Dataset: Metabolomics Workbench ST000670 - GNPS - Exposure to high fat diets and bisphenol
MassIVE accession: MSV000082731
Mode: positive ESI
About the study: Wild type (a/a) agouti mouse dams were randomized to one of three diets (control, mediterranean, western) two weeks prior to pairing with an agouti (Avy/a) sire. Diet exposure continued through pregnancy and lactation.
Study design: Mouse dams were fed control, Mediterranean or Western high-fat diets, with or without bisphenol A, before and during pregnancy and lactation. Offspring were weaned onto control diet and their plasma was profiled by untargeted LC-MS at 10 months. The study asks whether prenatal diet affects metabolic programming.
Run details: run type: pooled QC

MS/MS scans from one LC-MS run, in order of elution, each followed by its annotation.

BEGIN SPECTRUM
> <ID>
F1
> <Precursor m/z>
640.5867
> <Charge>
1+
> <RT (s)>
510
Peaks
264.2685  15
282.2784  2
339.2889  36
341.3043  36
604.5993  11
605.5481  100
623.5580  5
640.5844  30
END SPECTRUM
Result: Lipid: DG 18:0_18:1 (C39H74O5, [M+NH4]+).
Peak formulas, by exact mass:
264.2685 = C18H34N+
339.2889 = C21H39O3+
341.3043 = C21H41O3+
605.5481 = C39H73O4+ (loss of H2O + NH3)
623.5580 = C39H75O5+ (loss of NH3)
640.5844 = C39H78NO5+ precursor

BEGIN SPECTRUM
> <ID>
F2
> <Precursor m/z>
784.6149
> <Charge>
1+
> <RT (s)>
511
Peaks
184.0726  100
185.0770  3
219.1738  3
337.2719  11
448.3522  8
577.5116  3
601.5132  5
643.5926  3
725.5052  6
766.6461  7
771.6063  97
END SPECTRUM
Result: Level 4: C45H87NO7P+.
Peak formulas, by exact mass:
184.0726 = C5H15NO4P+
337.2719 = C21H37O3+
448.3522 = C24H51NO4P+

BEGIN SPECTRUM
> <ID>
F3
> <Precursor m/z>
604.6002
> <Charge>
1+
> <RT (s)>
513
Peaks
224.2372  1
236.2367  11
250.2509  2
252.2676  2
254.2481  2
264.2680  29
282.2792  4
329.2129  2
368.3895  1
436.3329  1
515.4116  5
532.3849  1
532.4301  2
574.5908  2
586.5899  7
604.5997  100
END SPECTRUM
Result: Ion formula C40H78NO2+; adduct and structure open. Class: Sphingolipids. Confidence 0.99.
Peak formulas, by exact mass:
224.2372 = C15H30N+
236.2367 = C16H30N+
252.2676 = C17H34N+
254.2481 = C16H32NO+
264.2680 = C18H34N+
282.2792 = C18H36NO+
368.3895 = C24H50NO+
574.5908 = C39H76NO+ (loss of CH2O)
586.5899 = C40H76NO+ (loss of H2O)
604.5997 = C40H78NO2+ precursor
